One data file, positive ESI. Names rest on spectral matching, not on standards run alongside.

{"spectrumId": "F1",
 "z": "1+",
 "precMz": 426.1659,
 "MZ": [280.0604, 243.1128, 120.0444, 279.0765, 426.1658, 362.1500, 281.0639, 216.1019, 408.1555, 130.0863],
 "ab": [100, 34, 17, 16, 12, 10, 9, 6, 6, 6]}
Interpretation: Tentative composition C22H24N3O6+. Elutes at 231 s.

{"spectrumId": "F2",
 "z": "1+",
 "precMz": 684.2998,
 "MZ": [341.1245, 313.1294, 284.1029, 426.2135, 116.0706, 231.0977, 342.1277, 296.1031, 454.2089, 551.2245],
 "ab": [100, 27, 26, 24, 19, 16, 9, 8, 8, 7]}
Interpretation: Likely formula C32H41N7O10 ([M+H]+, ion C32H42N7O10+). Likely class: Polypeptides. Elutes at 211 s.

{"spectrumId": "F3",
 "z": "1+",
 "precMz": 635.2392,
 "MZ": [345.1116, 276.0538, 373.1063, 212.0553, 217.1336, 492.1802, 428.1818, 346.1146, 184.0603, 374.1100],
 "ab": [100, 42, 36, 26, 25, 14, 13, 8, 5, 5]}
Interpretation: Likely formula C29H38N4O10S ([M+H]+, ion C29H39N4O10S+). Elutes at 197 s.

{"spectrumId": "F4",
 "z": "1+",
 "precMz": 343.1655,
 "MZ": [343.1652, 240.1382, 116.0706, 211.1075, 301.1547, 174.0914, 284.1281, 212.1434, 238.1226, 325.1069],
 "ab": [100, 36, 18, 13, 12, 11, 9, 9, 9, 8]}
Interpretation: The ion is C19H23N2O4+. Elutes at 205 s.

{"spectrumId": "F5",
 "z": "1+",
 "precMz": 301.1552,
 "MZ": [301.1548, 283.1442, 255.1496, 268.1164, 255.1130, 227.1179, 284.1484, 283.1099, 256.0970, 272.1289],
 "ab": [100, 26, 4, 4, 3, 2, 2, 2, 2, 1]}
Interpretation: Assigned ions: 283.1442 C17H19N2O2+, 272.1289 C16H18NO3+, 256.0970 C15H14NO3+, 255.1496 C16H19N2O+, 255.1130 C15H15N2O2+, 227.1179 C14H15N2O+. Likely formula C17H20N2O3 ([M+H]+, ion C17H21N2O3+). Elutes at 187 s.

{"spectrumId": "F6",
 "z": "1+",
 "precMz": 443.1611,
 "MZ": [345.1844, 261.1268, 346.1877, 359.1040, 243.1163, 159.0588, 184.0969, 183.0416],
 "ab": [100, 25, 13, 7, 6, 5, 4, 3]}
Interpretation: Likely formula C16H31N2O8PS ([M+H]+, ion C16H32N2O8PS+). Likely class: Carboxylic acids and derivatives. Elutes at 199 s.
Chance of each structure for C16H31N2O8PS [M+H]+: CCCCC(=O)SCCNC(=O)CCNC(=O)C(O)C(C)(C)COP(=O)(O)O (in silico) (0.13); CC(C)CC(=O)SCCNC(=O)CCNC(=O)C(O)C(C)(C)COP(=O)(O)O (in silico) (0.06); none of these (0.81)

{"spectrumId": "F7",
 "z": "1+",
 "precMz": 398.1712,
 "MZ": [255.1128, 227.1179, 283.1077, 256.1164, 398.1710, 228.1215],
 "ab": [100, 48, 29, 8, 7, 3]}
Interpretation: Fragment formulas: 283.1077 C16H15N2O3+, 255.1128 C15H15N2O2+, 227.1179 C14H15N2O+. Likely formula C21H23N3O5 ([M+H]+, ion C21H24N3O5+). Likely class: Carboxylic acids and derivatives. Elutes at 214 s.

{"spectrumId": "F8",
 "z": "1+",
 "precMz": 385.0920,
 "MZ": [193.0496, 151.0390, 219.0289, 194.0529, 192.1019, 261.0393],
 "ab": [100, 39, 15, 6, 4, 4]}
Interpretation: The ion is C20H17O8+. Likely class: Benzene and substituted derivatives. Elutes at 202 s.

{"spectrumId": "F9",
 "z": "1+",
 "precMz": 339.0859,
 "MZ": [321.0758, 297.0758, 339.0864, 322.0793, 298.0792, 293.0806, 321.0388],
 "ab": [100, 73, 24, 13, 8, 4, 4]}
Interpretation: C19H14O6, seen as [M+H]+. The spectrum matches Rabelomycin, CC1(O)CC(=O)c2c(cc(O)c3c2C(=O)c2cccc(O)c2C3=O)C1 (MSI level 2). Class: Angucyclines. Elutes at 292 s.

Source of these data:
Organism: Streptomyces sp.
Acquired on: Q Exactive
This injection: extract: methanol; method: C18 reversed phase, positive mode DDA, Q Exactive; material: culture extract; time: 14 days; medium: ISP-2 agar
Study: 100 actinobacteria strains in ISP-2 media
